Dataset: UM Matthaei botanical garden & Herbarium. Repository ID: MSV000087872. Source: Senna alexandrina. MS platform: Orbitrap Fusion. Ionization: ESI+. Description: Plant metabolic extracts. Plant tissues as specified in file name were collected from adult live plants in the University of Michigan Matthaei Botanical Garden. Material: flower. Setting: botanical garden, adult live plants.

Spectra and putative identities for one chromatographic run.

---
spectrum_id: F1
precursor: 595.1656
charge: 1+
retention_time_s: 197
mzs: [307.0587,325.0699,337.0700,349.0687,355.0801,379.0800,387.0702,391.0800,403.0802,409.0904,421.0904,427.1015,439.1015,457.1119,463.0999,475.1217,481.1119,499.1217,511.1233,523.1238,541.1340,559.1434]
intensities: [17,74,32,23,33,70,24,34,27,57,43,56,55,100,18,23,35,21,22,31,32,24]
label: [null,"C18H13O6+","C19H13O6+",null,"C19H15O7+",null,null,null,null,null,null,"C22H19O9+",null,"C23H21O10+",null,null,"C25H21O10+","C25H23O11+ (loss of C2H8O4)","C26H23O11+ (loss of CH8O4)","C27H23O11+ (loss of H8O4)","C27H25O12+ (loss of 3 H2O)","C27H27O13+ (loss of 2 H2O)"]
[M+H]+, C27H30O15, O=c1cc(-c2ccc(O)cc2)oc2c(C3OC(CO)C(O)C(O)C3O)c(O)c(C3OC(CO)C(O)C(O)C3O)c(O)c12, Vicenin 2 [level 2]

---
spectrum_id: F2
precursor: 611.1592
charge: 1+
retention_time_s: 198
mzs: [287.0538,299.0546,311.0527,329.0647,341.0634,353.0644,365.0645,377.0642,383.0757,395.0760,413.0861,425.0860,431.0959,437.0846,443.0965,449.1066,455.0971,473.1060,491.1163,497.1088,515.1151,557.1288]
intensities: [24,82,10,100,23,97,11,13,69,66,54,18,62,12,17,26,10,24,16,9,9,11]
label: [null,"C16H11O6+",null,"C17H13O7+",null,"C19H13O7+",null,null,"C20H15O8+",null,"C21H17O9+",null,"C21H19O10+",null,"C22H19O10+","C21H21O11+",null,"C23H21O11+","C23H23O12+","C25H21O11+",null,"C27H25O13+ (loss of 3 H2O)"]
Ion formula C27H31O16+; adduct and structure open. Likely class: Flavonoids.

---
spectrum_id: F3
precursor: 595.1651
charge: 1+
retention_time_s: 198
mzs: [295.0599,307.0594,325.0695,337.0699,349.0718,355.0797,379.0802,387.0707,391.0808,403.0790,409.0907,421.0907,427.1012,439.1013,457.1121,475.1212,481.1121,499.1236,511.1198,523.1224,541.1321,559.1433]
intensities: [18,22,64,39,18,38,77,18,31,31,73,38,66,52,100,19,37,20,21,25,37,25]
label: ["C17H11O5+","C18H11O5+","C18H13O6+","C19H13O6+",null,null,null,null,null,null,null,null,"C22H19O9+",null,"C23H21O10+",null,"C25H21O10+","C25H23O11+ (loss of C2H8O4)",null,"C27H23O11+ (loss of H8O4)","C27H25O12+ (loss of 3 H2O)","C27H27O13+ (loss of 2 H2O)"]
Neutral formula C27H30O15 ([M+H]+); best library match Vicenin 2, SMILES C(O)C1OC(c2c(O)c(C3OC(CO)C(O)C(O)C3O)c(O)c3c(=O)cc(-c4ccc(O)cc4)oc23)C(O)C(O)C1O.

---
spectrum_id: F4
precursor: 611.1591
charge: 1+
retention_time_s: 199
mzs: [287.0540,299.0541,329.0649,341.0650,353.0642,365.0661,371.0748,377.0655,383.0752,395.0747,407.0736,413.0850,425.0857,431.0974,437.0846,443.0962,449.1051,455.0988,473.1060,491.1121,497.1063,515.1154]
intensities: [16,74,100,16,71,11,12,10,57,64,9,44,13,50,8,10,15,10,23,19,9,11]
label: ["C15H11O6+","C16H11O6+","C17H13O7+","C18H13O7+","C19H13O7+",null,"C19H15O8+",null,"C20H15O8+",null,null,"C21H17O9+",null,"C21H19O10+",null,"C22H19O10+",null,null,"C23H21O11+",null,"C25H21O11+",null]
Ion formula C27H31O16+; adduct and structure open.

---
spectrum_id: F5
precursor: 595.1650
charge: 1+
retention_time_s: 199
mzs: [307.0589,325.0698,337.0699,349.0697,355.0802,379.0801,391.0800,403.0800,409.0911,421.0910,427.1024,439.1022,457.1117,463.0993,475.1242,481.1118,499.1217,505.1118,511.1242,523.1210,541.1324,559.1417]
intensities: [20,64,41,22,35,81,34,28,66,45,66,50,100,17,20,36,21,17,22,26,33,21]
label: ["C18H11O5+","C18H13O6+","C19H13O6+",null,"C19H15O7+",null,null,null,null,null,"C22H19O9+",null,"C23H21O10+",null,null,"C25H21O10+","C25H23O11+ (loss of C2H8O4)","C27H21O10+ (loss of H10O5)","C26H23O11+ (loss of CH8O4)",null,"C27H25O12+ (loss of 3 H2O)",null]
[M+H]+ of Vicenin 2 (C27H30O15); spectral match. O=c1cc(-c2ccc(O)cc2)oc2c(C3OC(CO)C(O)C(O)C3O)c(O)c(C3OC(CO)C(O)C(O)C3O)c(O)c12. Compound class: Flavonoids.

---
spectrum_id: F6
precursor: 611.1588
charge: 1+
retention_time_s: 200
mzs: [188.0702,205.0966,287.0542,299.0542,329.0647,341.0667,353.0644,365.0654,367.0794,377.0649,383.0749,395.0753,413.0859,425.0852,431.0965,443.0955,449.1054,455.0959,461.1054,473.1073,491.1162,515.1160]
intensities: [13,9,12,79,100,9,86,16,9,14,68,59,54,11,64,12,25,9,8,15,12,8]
label: [null,null,"C15H11O6+","C16H11O6+","C17H13O7+","C18H13O7+","C19H13O7+",null,null,null,"C20H15O8+",null,"C21H17O9+",null,"C21H19O10+","C22H19O10+",null,null,null,"C23H21O11+",null,null]
Ion formula C27H31O16+; adduct and structure open.

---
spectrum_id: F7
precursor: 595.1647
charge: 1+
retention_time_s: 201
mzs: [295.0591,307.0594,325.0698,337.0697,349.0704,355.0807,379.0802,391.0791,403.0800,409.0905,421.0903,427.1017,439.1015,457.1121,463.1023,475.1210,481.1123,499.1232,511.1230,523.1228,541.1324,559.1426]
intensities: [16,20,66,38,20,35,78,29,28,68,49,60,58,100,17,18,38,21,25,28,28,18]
label: ["C17H11O5+","C18H11O5+","C18H13O6+","C19H13O6+",null,"C19H15O7+",null,null,null,null,null,"C22H19O9+",null,"C23H21O10+","C25H19O9+",null,"C25H21O10+","C25H23O11+ (loss of C2H8O4)","C26H23O11+ (loss of CH8O4)","C27H23O11+ (loss of H8O4)","C27H25O12+ (loss of 3 H2O)","C27H27O13+ (loss of 2 H2O)"]
Vicenin 2, C27H30O15, [M+H]+, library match (level 2). SMILES O=c1cc(-c2ccc(O)cc2)oc2c(C3OC(CO)C(O)C(O)C3O)c(O)c(C3OC(CO)C(O)C(O)C3O)c(O)c12

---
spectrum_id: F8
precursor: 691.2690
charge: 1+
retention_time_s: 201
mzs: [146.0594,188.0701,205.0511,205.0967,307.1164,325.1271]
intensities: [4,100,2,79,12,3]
Unknown.
